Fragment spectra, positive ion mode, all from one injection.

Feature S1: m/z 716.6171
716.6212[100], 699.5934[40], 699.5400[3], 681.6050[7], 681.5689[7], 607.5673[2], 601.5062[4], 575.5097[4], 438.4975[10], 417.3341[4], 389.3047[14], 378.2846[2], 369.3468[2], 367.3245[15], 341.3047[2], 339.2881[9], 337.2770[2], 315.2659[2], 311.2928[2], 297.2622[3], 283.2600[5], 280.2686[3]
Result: Composition C45H82NO5+; not identified further. Class: Glycerolipids. Estimated probability 0.95. It comes off at 8.4 min.
Peak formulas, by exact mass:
  311.2928: C20H39O2+
  339.2881: C21H39O3+
  341.3047: C21H41O3+
  367.3245: C26H41N+•
  389.3047: C25H41O3+
  417.3341: C27H45O3+
  601.5062: C38H67NO4+•
  607.5673: C39H75O4+
  681.6050: C45H79NO3+•
  699.5934: C45H79O5+ loss of NH3
  716.6212: C45H82NO5+ precursor

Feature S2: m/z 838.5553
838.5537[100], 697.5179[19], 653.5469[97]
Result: [M+H]+ of PS 40:5, C46H80NO10P (rule-based lipid annotation). It comes off at 6.1 min.
Peak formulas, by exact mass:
  697.5179: C40H74O7P+
  838.5537: C46H81NO10P+ precursor

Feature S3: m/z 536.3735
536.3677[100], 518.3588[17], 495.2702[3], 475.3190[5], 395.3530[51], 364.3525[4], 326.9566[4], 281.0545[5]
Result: [M+H]+ of LPE 22:1, C27H54NO7P. Estimated probability 0.94. It comes off at 3.6 min.
Peak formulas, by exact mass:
  395.3530: C25H47O3+
  475.3190: C25H48O6P+ loss of C2H7NO
  518.3588: C27H53NO6P+ loss of H2O
  536.3677: C27H55NO7P+ precursor

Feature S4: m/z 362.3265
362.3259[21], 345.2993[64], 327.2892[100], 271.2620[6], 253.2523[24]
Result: Composition C20H44NO4+; not identified further. Class: Glycerolipids. Estimated probability 1.00. It comes off at 3.2 min.
Peak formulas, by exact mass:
  253.2523: C17H33O+
  271.2620: C17H35O2+ loss of C3H9NO2
  327.2892: C20H39O3+ loss of H2O + NH3
  345.2993: C20H41O4+ loss of NH3
  362.3259: C20H44NO4+ precursor

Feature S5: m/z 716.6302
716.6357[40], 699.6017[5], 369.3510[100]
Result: cholesteryl ester; CE 22:5; C49H78O2; [M+NH4]+. It comes off at 10.7 min.
Peak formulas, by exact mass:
  369.3510: C27H45+
  716.6357: C49H82NO2+ precursor

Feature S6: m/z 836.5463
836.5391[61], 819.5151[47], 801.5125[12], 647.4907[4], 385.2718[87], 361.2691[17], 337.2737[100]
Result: Ion formula probably C46H79NO10P+. It comes off at 4.7 min.
Peak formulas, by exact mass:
  337.2737: C21H37O3+
  819.5151: C46H76O10P+ loss of NH3
  836.5391: C46H79NO10P+ precursor

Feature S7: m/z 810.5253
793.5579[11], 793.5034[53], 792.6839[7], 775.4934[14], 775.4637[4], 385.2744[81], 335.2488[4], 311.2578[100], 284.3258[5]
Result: C44H77NO10P+; most likely C44H73O10P as [M+NH4]+. No structure assigned. Class: Glycerophospholipids. Estimated probability 0.97. It comes off at 4.5 min.
Peak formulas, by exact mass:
  311.2578: C19H35O3+
  385.2744: C25H37O3+
  775.4934: C44H72O9P+ loss of H2O + NH3
  793.5034: C44H74O10P+ loss of NH3

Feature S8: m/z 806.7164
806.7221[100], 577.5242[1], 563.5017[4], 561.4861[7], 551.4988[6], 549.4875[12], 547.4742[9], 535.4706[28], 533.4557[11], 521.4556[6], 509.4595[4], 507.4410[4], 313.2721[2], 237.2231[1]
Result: C50H96NO6+; most likely C50H92O6 as [M+NH4]+. No structure assigned. Class: Glycerolipids. Estimated probability 0.99. It comes off at 10.0 min.
Peak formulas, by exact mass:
  313.2721: C19H37O3+
  507.4410: C32H59O4+
  521.4556: C33H61O4+
  533.4557: C34H61O4+
  535.4706: C34H63O4+
  547.4742: C35H63O4+
  549.4875: C35H65O4+
  561.4861: C36H65O4+
  563.5017: C36H67O4+
  806.7221: C50H96NO6+ precursor

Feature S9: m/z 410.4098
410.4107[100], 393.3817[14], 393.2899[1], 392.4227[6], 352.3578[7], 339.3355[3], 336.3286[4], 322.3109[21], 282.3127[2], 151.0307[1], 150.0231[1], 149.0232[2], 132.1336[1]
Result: C25H52N3O+; most likely C25H51N3O as [M+H]+. No structure assigned. Class: Carboximidic acids and derivatives. Estimated probability 0.98. It comes off at 4.9 min.
Peak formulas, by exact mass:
  322.3109: C21H40NO+ loss of C4H12N2
  339.3355: C21H43N2O+ loss of C4H9N
  352.3578: C23H46NO+ loss of C2H6N2
  393.3817: C25H49N2O+ loss of NH3
  410.4107: C25H52N3O+ precursor

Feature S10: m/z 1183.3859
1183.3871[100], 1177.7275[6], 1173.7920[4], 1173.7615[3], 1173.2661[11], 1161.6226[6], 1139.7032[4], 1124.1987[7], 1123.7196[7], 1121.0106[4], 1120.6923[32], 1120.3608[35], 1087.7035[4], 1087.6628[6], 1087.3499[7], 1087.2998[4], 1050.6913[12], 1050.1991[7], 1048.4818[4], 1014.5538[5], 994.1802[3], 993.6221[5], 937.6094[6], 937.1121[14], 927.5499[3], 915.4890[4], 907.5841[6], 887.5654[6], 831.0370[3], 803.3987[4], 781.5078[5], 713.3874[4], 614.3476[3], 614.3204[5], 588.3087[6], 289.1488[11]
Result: No annotation. It comes off at 7.1 min.

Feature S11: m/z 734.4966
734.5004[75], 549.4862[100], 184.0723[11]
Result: Level 3: PS 32:1 | C38H72NO10P | [M+H]+. Only the total of carbons and double bonds is known. It comes off at 5.2 min.
Peak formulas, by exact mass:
  549.4862: C35H65O4+
  734.5004: C38H73NO10P+ precursor

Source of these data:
Sample origin: Mus musculus
Study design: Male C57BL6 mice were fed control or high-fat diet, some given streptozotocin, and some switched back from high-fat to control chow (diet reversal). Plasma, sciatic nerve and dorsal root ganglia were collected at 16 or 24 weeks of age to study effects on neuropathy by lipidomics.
Run details: strain: C57BL/6; treatment: control diet; time: 16 weeks of age; material: dorsal root ganglia
Title: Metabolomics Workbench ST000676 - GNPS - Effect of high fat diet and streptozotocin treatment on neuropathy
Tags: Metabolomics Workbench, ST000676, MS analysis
